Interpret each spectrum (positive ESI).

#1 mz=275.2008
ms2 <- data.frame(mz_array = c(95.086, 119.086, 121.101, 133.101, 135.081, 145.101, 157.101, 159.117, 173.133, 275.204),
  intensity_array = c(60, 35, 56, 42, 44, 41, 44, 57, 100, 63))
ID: Composition C18H27O2+; not identified further. Likely class: Prenol lipids. (p = 1.00). Observed at 273 s.
Assigned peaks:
  95.086 = C7H11+
  119.086 = C9H11+
  121.101 = C9H13+
  133.101 = C10H13+
  135.081 = C9H11O+
  145.101 = C11H13+
  157.101 = C12H13+
  159.117 = C12H15+
  173.133 = C13H17+
  275.204 = C18H27O2+ (precursor)

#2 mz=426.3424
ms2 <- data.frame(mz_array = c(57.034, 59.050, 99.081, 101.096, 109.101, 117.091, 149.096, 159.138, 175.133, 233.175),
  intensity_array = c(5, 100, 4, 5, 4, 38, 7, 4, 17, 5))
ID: C21H48NO7+; most likely C21H44O7 as [M+NH4]+. No structure assigned. (p = 0.95). Observed at 278 s.
Assigned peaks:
  57.034 = C3H5O+
  59.050 = C3H7O+
  99.081 = C6H11O+
  101.096 = C6H13O+
  109.101 = C8H13+
  117.091 = C6H13O2+
  149.096 = C10H13O+
  159.138 = C9H19O2+
  175.133 = C9H19O3+
  233.175 = C12H25O4+
Ranked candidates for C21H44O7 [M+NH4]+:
  CC(O)COC(C)COC(C)COC(C)COC(C)COC(C)COC(C)C (in silico), p=0.10
  CC(C)OC(C)COC(C)COC(C)COC(C)COC(C)COC(C)CO, p=0.05
  not listed, p=0.85

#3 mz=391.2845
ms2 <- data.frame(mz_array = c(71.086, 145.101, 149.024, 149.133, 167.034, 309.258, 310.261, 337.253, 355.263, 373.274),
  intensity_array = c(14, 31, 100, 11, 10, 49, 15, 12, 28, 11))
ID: Composition C24H39O4+; not identified further. Likely class: Steroids and steroid derivatives. (p = 1.00). Observed at 278 s.
Assigned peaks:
  71.086 = C5H11+
  145.101 = C11H13+
  149.024 = C8H5O3+
  149.133 = C11H17+
  167.034 = C8H7O4+
  309.258 = C23H33+
  337.253 = C24H33O+
  355.263 = C24H35O2+
  373.274 = C24H37O3+

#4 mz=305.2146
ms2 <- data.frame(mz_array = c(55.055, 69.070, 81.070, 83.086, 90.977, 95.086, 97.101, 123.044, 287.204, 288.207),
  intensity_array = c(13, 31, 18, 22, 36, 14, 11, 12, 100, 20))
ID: C16H33O3S+; most likely C16H32O3S as [M+H]+. No structure assigned. (p = 0.93). Observed at 279 s.
Assigned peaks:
  55.055 = C4H7+
  69.070 = C5H9+
  81.070 = C6H9+
  83.086 = C6H11+
  95.086 = C7H11+
  97.101 = C7H13+
  287.204 = C16H31O2S+

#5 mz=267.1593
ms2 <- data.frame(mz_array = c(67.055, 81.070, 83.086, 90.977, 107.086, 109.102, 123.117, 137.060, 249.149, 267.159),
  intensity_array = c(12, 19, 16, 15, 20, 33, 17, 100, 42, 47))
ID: Composition C15H23O4+; not identified further. (p = 1.00). Observed at 284 s.
Assigned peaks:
  67.055 = C5H7+
  81.070 = C6H9+
  83.086 = C6H11+
  107.086 = C8H11+
  109.102 = C8H13+
  123.117 = C9H15+
  137.060 = C8H9O2+
  249.149 = C15H21O3+
  267.159 = C15H23O4+ (precursor)

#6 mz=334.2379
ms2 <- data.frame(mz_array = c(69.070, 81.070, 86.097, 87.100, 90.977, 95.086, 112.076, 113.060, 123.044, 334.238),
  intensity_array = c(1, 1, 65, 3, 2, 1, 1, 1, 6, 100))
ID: C20H32NO3+; most likely C20H31NO3 as [M+H]+. No structure assigned. (p = 0.95). Observed at 284 s.
Assigned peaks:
  86.097 = C5H12N+
  123.044 = C7H7O2+
  334.238 = C20H32NO3+ (precursor)
Ranked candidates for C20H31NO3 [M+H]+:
  O=C(CCCCCCCCc1ccc(O)c(O)c1)N1CCCCC1 (in silico), p=0.22
  not listed, p=0.78

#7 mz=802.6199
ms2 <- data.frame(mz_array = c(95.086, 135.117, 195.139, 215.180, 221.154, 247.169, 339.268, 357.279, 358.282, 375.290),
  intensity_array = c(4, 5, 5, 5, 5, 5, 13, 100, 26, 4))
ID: Composition C48H84NO8+; not identified further. Another ion of the same compound would help confirm this. (p = 0.97). Observed at 297 s.
Assigned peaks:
  95.086 = C7H11+
  135.117 = C10H15+
  195.139 = C12H19O2+
  215.180 = C16H23+
  221.154 = C14H21O2+
  247.169 = C16H23O2+
  339.268 = C24H35O+
  357.279 = C24H37O2+
  375.290 = C24H39O3+

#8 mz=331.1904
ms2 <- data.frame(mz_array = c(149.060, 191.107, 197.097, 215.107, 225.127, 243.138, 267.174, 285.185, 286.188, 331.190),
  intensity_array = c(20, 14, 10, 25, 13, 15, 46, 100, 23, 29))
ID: Formula C20H26O4, ion [M+H]+. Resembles carnosol (CC(C)c1cc2c(c(O)c1O)C13CCCC(C)(C)C1CC2OC3=O) but not peak for peak; possibly an isomer. Belongs to Lipids and lipid-like molecules / Prenol lipids. Observed at 307 s.
Assigned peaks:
  191.107 = C12H15O2+
  197.097 = C14H13O+
  215.107 = C14H15O2+
  225.127 = C16H17O+
  243.138 = C16H19O2+
  267.174 = C19H23O+
  285.185 = C19H25O2+
  331.190 = C20H27O4+ (precursor)

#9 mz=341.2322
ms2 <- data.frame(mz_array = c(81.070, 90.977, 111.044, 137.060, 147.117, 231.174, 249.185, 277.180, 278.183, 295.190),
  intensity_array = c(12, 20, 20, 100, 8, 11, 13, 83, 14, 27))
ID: C19H33O5+; most likely C19H32O5 as [M+H]+. No structure assigned. (p = 0.95). Observed at 316 s.
Assigned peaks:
  81.070 = C6H9+
  111.044 = C6H7O2+
  137.060 = C8H9O2+
  147.117 = C11H15+
  231.174 = C16H23O+
  249.185 = C16H25O2+
  277.180 = C17H25O3+
  295.190 = C17H27O4+
Ranked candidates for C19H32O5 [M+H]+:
  COC(=O)CCCCCCCCCCC1(OC)OC(=O)C(C)=C1C, p=0.26
  CCOC(=O)CCCCCCCCCCC1(O)OC(=O)C(C)=C1C (in silico), p=0.03
  not listed, p=0.71

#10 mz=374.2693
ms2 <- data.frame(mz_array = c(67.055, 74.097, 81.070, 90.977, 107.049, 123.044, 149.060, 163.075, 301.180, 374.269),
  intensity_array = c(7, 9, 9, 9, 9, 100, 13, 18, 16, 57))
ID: Composition C23H36NO3+; not identified further. Likely class: Phenols. (p = 1.00). Observed at 319 s.
Assigned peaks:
  67.055 = C5H7+
  74.097 = C4H12N+
  81.070 = C6H9+
  107.049 = C7H7O+
  123.044 = C7H7O2+
  149.060 = C9H9O2+
  163.075 = C10H11O2+
  301.180 = C19H25O3+
  374.269 = C23H36NO3+ (precursor)

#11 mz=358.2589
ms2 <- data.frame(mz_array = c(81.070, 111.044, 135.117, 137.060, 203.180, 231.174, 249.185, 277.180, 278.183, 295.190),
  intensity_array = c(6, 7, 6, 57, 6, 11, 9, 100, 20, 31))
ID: C19H36NO5+; most likely C19H32O5 as [M+NH4]+. No structure assigned. (p = 0.97). Observed at 323 s.
Assigned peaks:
  81.070 = C6H9+
  111.044 = C6H7O2+
  135.117 = C10H15+
  137.060 = C8H9O2+
  231.174 = C16H23O+
  249.185 = C16H25O2+
  277.180 = C17H25O3+
  295.190 = C17H27O4+
Ranked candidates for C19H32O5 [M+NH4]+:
  COC(=O)CCCCCCCCCCC1(OC)OC(=O)C(C)=C1C, p=0.38
  not listed, p=0.62

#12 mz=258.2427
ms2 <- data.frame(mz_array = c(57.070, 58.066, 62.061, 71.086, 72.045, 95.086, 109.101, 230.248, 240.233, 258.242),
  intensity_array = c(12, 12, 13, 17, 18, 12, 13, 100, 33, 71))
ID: C15H32NO2+; most likely C15H31NO2 as [M+H]+. No structure assigned. (p = 0.89). Observed at 328 s.
Assigned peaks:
  57.070 = C4H9+
  58.066 = C3H8N+
  62.061 = C2H8NO+
  71.086 = C5H11+
  72.045 = C3H6NO+
  95.086 = C7H11+
  109.101 = C8H13+
  230.248 = C14H32NO+
  240.233 = C15H30NO+
  258.242 = C15H32NO2+ (precursor)
Ranked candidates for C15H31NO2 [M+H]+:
  CCCCCCCCCCCCN(C=O)CCO (in silico), p=0.20
  not listed, p=0.80

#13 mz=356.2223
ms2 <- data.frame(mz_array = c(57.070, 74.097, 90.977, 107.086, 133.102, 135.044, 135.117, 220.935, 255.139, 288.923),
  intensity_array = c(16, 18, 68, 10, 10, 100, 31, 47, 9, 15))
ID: Composition C22H30NO3+; not identified further. Likely class: Benzodioxoles. (p = 1.00). Observed at 342 s.
Assigned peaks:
  57.070 = C4H9+
  74.097 = C4H12N+
  107.086 = C8H11+
  133.102 = C10H13+
  135.044 = C8H7O2+
  135.117 = C10H15+
  255.139 = C17H19O2+

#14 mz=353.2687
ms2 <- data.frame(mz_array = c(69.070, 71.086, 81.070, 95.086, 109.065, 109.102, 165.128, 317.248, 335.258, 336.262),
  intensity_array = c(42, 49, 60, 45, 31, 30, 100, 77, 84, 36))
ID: C21H37O4+; most likely C21H36O4 as [M+H]+. No structure assigned. (p = 0.91). Observed at 343 s.
Assigned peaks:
  69.070 = C5H9+
  71.086 = C5H11+
  81.070 = C6H9+
  95.086 = C7H11+
  109.065 = C7H9O+
  109.102 = C8H13+
  165.128 = C11H17O+
  317.248 = C21H33O2+
  335.258 = C21H35O3+

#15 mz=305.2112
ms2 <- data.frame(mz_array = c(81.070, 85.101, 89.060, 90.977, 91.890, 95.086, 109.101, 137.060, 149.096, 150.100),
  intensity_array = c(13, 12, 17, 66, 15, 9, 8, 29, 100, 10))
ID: C19H29O3+; most likely C19H28O3 as [M+H]+. No structure assigned. (p = 0.92). Observed at 347 s.
Assigned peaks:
  81.070 = C6H9+
  85.101 = C6H13+
  95.086 = C7H11+
  109.101 = C8H13+
  137.060 = C8H9O2+
  149.096 = C10H13O+

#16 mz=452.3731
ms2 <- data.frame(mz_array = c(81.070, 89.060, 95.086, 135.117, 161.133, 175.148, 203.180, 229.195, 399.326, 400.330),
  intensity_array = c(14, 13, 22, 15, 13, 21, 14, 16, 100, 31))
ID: C27H50NO4+; most likely C27H46O4 as [M+NH4]+. No structure assigned. Likely class: Steroids and steroid derivatives. (p = 0.90). Observed at 347 s.
Assigned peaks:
  81.070 = C6H9+
  95.086 = C7H11+
  135.117 = C10H15+
  161.133 = C12H17+
  175.148 = C13H19+
  203.180 = C15H23+
  229.195 = C17H25+
  399.326 = C27H43O2+
Ranked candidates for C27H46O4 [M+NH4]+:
  3beta,7beta-Dihydroxy-5beta-cholestan-26-oic acid, CC(CCCC(C)C1CCC2C3C(O)CC4CC(O)CCC4(C)C3CCC12C)C(=O)O, p=0.29
  3beta,12alpha-Dihydroxy-5beta-cholestan-26-oic acid, CC(CCCC(C)C1CCC2C3CCC4CC(O)CCC4(C)C3CC(O)C12C)C(=O)O, p=0.10
  not listed, p=0.61

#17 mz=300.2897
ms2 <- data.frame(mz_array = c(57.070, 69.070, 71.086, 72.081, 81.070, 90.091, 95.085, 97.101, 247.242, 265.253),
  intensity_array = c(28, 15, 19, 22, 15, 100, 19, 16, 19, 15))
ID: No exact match. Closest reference: FA 18:1 ([M+H]+ 283.2632), shifted by +17.0265 (+H3N). (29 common, 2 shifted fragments) Ion formula C18H38NO2+. The link is tentative. Observed at 355 s.
Assigned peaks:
  57.070 = C4H9+
  69.070 = C5H9+
  71.086 = C5H11+
  72.081 = C4H10N+
  81.070 = C6H9+
  90.091 = C4H12NO+
  95.085 = C7H11+
  97.101 = C7H13+
  247.242 = C18H31+
  265.253 = C18H33O+

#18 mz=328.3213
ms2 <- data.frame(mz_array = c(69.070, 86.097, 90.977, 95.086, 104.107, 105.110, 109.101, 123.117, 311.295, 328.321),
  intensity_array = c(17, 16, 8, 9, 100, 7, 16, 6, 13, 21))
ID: C20H42NO2+; most likely C20H41NO2 as [M+H]+. No structure assigned. (p = 0.94). Observed at 385 s.
Assigned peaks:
  69.070 = C5H9+
  86.097 = C5H12N+
  95.086 = C7H11+
  104.107 = C5H14NO+
  109.101 = C8H13+
  123.117 = C9H15+
  311.295 = C20H39O2+
  328.321 = C20H42NO2+ (precursor)

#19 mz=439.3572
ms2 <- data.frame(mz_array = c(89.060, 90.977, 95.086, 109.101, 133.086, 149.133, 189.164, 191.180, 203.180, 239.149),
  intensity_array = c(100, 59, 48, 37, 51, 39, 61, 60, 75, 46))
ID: Composition C30H47O2+; not identified further. Likely class: Prenol lipids. (p = 1.00). Observed at 389 s.
Assigned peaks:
  95.086 = C7H11+
  109.101 = C8H13+
  149.133 = C11H17+
  189.164 = C14H21+
  191.180 = C14H23+
  203.180 = C15H23+

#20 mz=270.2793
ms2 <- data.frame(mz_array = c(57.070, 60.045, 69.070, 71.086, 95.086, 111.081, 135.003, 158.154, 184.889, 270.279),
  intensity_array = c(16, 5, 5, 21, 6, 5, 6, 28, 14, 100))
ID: Composition C17H36NO+; not identified further. (p = 0.97). Observed at 399 s.
Assigned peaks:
  57.070 = C4H9+
  60.045 = C2H6NO+
  69.070 = C5H9+
  71.086 = C5H11+
  95.086 = C7H11+
  111.081 = C7H11O+
  158.154 = C9H20NO+
  270.279 = C17H36NO+ (precursor)

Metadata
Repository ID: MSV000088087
